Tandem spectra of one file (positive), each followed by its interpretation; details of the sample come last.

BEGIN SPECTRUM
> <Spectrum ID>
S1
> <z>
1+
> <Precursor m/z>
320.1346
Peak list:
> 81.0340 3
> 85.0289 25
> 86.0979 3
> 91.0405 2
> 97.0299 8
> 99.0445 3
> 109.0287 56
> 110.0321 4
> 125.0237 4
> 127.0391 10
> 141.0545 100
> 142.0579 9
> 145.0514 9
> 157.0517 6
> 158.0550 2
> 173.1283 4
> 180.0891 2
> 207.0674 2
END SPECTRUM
Likely formula C13H18O8 ([M+NH4]+, ion C13H22NO8+). Confidence 1.00. Eluted at 0.6 min.
Ranked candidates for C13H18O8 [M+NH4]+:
Methoxybenzenediol + O-Hex, COc1cc(O)ccc1OC1OC(CO)C(O)C(O)C1O, p=26%
COc1cc(O)cc(OC2OC(CO)C(O)C(O)C2O)c1, p=13%
Tachioside, COc1cc(OC2OC(CO)C(O)C(O)C2O)ccc1O, p=12%
COc1ccc(O)c(OC2OC(CO)C(O)C(O)C2O)c1, p=7%
COc1c(O)cccc1OC1OC(CO)C(O)C(O)C1O, p=6%
none of these, p=36%

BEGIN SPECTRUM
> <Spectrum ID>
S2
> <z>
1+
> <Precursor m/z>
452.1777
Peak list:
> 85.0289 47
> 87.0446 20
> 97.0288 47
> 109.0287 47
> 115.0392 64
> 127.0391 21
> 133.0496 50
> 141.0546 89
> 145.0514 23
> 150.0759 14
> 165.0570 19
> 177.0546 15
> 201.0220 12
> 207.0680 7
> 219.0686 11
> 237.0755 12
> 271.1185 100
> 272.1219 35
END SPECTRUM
Composition C18H30NO12+; not identified further. Confidence 0.99. Eluted at 0.6 min.

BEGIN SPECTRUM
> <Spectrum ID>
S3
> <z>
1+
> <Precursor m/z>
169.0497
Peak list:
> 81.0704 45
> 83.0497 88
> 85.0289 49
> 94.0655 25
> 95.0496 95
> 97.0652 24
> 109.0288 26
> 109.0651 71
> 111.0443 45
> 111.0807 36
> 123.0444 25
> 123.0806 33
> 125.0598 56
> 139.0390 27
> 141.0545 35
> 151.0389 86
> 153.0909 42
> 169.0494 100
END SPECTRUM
Composition C8H9O4+; not identified further. Confidence 1.00. Eluted at 0.6 min.

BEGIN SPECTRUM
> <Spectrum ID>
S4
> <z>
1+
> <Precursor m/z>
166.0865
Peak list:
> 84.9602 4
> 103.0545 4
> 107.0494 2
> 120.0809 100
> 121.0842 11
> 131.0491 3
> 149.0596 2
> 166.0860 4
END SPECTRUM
Composition C9H12NO2+; not identified further. Confidence 1.00. Eluted at 0.6 min.

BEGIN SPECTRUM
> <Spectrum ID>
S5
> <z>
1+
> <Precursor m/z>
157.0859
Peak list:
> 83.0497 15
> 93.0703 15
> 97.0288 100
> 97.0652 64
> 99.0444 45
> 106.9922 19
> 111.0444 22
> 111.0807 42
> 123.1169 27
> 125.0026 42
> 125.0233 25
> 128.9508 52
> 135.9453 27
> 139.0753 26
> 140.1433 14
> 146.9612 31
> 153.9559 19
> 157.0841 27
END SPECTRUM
Likely formula C8H12O3 ([M+H]+, ion C8H13O3+). Confidence 0.94. Eluted at 0.6 min.

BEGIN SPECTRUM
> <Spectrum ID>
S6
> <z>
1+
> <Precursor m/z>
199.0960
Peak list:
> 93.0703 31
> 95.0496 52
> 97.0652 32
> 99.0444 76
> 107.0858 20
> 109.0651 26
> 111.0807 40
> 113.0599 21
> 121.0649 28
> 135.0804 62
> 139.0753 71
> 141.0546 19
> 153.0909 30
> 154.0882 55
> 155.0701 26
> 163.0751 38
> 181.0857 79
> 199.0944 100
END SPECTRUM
Not annotated. Eluted at 0.7 min.

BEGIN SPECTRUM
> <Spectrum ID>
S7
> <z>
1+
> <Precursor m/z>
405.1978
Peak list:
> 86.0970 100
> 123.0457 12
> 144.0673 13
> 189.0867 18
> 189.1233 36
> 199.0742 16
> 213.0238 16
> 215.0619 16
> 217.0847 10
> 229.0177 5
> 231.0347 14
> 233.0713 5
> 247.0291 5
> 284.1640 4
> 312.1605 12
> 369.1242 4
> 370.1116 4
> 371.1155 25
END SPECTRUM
Likely formula C16H28N4O8 ([M+H]+, ion C16H29N4O8+). Likely class: Polypeptides. Confidence 0.98. Eluted at 0.8 min.

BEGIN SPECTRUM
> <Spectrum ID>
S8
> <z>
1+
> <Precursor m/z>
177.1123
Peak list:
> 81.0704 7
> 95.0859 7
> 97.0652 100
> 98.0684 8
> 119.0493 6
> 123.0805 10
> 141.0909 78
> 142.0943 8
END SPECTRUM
Likely formula C8H16O4 ([M+H]+, ion C8H17O4+). Confidence 0.97. Eluted at 0.8 min.
Ranked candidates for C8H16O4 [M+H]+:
CC(O)C1(O)CCC(O)OC1C (in silico), p=18%
2,3-Dihydropyrenophorolic acid, CC(O)CCC(O)CCC(=O)O, p=4%
none of these, p=78%

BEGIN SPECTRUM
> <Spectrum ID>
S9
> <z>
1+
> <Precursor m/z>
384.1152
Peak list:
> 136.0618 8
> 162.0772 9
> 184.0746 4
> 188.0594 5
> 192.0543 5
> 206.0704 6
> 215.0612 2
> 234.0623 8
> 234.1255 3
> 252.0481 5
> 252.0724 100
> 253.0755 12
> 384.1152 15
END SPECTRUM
[M+H]+ of S-N6-succinyladenosine (C14H17N5O8); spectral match. O=C(O)CC(Nc1ncnc2c1ncn2C1OC(CO)C(O)C1O)C(=O)O. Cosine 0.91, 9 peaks. Eluted at 0.8 min.

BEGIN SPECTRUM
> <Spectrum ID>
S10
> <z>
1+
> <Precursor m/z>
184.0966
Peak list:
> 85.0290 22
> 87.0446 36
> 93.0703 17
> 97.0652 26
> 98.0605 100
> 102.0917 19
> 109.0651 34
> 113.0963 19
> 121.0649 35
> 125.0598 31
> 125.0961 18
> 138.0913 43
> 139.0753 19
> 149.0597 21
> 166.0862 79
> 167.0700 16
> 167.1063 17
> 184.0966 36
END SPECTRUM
Composition C9H14NO3+; not identified further. Confidence 1.00. Eluted at 0.8 min.

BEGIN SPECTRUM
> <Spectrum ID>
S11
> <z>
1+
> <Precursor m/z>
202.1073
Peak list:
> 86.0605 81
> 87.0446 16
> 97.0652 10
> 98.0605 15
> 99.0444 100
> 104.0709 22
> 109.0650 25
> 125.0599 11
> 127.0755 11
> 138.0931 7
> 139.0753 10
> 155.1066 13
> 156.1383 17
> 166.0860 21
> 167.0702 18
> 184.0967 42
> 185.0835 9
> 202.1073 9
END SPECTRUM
Composition C9H16NO4+; not identified further. May be an in-source fragment. Confidence 1.00. Eluted at 0.8 min.

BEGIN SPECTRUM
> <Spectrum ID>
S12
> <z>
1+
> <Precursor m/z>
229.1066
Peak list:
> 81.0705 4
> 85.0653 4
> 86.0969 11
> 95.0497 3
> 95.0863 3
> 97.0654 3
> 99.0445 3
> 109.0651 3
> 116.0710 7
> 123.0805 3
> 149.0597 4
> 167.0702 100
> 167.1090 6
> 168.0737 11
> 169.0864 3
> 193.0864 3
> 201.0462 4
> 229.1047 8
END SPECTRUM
C11H17O5+ fits the precursor and fragments; [M+H]+ of C11H16O5. Structure not assigned. Eluted at 0.8 min.

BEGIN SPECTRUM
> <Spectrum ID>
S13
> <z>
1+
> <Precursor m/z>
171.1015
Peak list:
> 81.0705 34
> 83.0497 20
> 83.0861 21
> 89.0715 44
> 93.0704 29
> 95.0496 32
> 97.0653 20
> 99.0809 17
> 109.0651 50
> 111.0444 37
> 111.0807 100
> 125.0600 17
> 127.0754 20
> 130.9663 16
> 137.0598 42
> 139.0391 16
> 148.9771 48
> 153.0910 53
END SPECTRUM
Composition C9H15O3+; not identified further. Confidence 1.00. Eluted at 0.8 min.

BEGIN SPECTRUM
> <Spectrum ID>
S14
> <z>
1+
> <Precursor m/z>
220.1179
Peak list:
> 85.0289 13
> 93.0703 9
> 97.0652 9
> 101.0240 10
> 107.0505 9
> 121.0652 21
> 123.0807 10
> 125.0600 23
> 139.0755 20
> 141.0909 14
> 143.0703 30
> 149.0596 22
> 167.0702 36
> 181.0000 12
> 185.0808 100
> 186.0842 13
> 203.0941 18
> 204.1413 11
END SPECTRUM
Composition C9H18NO5+; not identified further. Confidence 1.00. Eluted at 0.8 min.

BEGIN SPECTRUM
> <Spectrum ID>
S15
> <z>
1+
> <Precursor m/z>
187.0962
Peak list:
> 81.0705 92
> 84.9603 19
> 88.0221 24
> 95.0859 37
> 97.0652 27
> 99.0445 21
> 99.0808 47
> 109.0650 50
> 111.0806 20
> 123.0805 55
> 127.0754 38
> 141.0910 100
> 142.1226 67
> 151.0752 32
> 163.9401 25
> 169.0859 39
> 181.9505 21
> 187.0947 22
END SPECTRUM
Likely formula C9H14O4 ([M+H]+, ion C9H15O4+). Confidence 0.97. Eluted at 0.8 min.

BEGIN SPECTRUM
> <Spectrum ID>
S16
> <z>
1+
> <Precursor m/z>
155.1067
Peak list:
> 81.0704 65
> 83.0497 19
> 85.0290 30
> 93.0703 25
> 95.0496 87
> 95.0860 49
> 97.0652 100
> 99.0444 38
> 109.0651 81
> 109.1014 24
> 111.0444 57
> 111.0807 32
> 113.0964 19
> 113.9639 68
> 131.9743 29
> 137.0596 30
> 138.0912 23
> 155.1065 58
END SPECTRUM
Composition C9H15O2+; not identified further. Confidence 1.00. Eluted at 0.8 min.

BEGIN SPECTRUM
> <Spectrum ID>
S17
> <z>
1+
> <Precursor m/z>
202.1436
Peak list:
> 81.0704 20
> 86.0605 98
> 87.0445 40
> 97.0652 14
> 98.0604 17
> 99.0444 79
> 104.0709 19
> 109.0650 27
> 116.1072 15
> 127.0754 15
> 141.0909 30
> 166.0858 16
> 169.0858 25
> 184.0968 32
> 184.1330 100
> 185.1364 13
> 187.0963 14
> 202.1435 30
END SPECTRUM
Likely formula C10H19NO3 ([M+H]+, ion C10H20NO3+). Confidence 0.97. Eluted at 0.8 min.

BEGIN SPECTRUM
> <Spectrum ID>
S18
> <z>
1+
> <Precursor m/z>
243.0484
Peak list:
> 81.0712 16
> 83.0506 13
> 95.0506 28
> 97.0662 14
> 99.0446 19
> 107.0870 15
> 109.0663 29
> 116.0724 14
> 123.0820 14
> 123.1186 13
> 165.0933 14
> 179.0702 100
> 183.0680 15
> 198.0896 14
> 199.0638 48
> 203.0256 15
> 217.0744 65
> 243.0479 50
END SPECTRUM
Unassigned. Eluted at 0.9 min.

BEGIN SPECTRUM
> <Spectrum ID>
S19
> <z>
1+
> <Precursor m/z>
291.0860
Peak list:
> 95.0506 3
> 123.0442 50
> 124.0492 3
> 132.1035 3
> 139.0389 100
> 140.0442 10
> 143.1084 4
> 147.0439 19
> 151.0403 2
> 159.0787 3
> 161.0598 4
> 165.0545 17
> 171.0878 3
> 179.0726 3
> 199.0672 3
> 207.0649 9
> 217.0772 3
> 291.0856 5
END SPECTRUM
[M+H]+, C15H14O6, Oc1cc(O)c2c(c1)OC(c1ccc(O)c(O)c1)C(O)C2, epicatechin [level 2] Alternative with the same formula: 3`,4,4`,5,7-Pentahydroxyflavan (Oc1cc(O)c2c(c1)OC(c1ccc(O)c(O)c1)CC2O). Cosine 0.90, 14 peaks. Eluted at 1.0 min.

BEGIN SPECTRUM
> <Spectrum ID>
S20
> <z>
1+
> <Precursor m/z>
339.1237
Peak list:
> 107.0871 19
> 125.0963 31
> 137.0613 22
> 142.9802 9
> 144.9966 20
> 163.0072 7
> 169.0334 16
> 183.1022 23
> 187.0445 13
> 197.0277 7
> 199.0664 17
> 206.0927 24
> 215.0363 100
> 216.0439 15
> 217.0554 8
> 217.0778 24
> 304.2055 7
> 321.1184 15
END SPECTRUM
Unassigned. Eluted at 1.0 min.

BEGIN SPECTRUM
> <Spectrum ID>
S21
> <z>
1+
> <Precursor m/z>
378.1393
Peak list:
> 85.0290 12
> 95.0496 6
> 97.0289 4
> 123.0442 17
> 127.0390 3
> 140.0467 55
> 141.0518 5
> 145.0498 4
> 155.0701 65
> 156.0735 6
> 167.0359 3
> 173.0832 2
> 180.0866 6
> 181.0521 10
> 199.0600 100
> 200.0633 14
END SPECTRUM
[M+NH4]+ of C15H20O10: Glucosyringic acid, COc1cc(C(=O)O)cc(OC)c1OC1OC(CO)C(O)C(O)C1O, or an isomer much like it. Confidence 0.94. Eluted at 1.0 min.
Ranked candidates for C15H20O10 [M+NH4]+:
Glucosyringic acid, COc1cc(C(=O)O)cc(OC)c1OC1OC(CO)C(O)C(O)C1O, p=40%
Benzoic acid + 1O, 2MeO, O-Hex, COc1cc(C(=O)OC2OC(CO)C(O)C(O)C2O)cc(OC)c1O, p=12%
none of these, p=48%

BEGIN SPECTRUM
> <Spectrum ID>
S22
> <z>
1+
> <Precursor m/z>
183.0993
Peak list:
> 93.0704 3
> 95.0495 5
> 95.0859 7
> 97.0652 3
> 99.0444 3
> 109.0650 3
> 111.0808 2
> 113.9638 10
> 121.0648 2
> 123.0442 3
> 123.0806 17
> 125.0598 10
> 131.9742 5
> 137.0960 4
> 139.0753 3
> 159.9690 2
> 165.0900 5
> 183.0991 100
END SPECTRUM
Not annotated. Eluted at 1.1 min.

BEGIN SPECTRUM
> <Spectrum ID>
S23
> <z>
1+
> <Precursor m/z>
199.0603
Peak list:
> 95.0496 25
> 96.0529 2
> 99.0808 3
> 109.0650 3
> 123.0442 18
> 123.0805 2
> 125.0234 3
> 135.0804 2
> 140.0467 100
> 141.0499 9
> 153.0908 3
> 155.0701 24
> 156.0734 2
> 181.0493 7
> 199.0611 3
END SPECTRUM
Level 2: Syringic acid | C9H10O5 | [M+H]+ | COc1cc(C(=O)O)cc(OC)c1O. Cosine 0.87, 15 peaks. Possibly an in-source product of S21. Eluted at 1.1 min.

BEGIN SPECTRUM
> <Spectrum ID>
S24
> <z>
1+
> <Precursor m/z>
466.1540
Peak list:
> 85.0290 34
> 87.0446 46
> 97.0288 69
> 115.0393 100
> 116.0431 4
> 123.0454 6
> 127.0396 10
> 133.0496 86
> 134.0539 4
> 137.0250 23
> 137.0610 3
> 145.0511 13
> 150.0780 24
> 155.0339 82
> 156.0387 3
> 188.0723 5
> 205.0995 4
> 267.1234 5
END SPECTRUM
Likely formula C18H24O13 ([M+NH4]+, ion C18H28NO13+). Confidence 1.00. Eluted at 1.1 min.
Ranked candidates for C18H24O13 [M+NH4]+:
O=C(OC1OC(COC2OCC(O)(CO)C2O)C(O)C(O)C1O)c1ccc(O)c(O)c1, p=13%
O=C(O)c1ccc(O)c(OC2OC(COC3OCC(O)(CO)C3O)C(O)C(O)C2O)c1 (in silico), p=4%
O=C(O)c1ccc(OC2OC(COC3OCC(O)(CO)C3O)C(O)C(O)C2O)c(O)c1 (in silico), p=4%
none of these, p=79%

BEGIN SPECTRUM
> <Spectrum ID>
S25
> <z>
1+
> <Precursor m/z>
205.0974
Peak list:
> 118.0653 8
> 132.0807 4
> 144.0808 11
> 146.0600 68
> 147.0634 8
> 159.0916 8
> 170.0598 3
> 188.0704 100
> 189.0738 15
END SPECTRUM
[M+H]+, C11H12N2O2, NC(Cc1c[nH]c2ccccc12)C(=O)O, Tryptophan [level 2] Alternative with the same formula: O=C(O)CNCc1c[nH]c2ccccc12. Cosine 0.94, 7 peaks. Eluted at 1.1 min.

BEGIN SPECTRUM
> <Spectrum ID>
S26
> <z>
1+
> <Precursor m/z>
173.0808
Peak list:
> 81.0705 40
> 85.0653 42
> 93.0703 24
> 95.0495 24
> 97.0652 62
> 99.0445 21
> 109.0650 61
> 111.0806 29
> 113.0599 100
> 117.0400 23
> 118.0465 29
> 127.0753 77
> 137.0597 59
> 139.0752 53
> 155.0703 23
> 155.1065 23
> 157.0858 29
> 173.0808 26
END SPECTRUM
Composition C8H13O4+; not identified further. Confidence 1.00. Eluted at 1.2 min.

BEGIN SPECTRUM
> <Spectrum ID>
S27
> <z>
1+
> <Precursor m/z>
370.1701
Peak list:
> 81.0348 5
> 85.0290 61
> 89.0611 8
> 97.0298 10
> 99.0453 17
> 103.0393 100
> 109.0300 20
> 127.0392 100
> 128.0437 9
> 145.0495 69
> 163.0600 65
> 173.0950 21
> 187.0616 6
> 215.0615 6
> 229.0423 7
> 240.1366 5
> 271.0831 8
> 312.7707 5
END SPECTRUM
Likely formula C14H24O10 ([M+NH4]+, ion C14H28NO10+). Confidence 0.98. Eluted at 1.2 min.
Ranked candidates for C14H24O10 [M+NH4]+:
CCOC1OC(COC(=O)CC(C)(O)CC(=O)O)C(O)C(O)C1O, p=23%
CCOC1OC(CO)C(OC(=O)CC(C)(O)CC(=O)O)C(O)C1O, p=7%
none of these, p=70%

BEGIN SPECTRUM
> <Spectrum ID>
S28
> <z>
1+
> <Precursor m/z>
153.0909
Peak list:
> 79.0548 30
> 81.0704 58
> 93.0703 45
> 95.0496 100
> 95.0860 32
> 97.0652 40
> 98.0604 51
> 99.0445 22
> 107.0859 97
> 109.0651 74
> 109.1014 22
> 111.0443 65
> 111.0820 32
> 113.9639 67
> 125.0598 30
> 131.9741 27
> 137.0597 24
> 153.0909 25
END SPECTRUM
Composition C9H13O2+; not identified further. Confidence 1.00. Eluted at 1.2 min.

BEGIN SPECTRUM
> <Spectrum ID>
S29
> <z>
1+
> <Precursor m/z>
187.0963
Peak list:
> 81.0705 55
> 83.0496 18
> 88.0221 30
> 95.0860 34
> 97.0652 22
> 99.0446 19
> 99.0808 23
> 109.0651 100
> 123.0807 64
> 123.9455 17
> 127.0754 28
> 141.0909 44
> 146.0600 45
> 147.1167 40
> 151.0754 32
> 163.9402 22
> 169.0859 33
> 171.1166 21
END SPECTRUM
Ion formula probably C9H15O4+. Confidence 0.86. Eluted at 1.2 min.

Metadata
Source given for the study: Bike
Mass spectrometer: Q Exactive
Study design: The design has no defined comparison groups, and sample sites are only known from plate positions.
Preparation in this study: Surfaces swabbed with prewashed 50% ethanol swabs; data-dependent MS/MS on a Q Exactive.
Material: swab of bike, helmet or lock surface
Setting: bike and helmet surfaces
Extract: 50% ethanol swab
Dataset: Wide MS Course Human Habitat Group 1
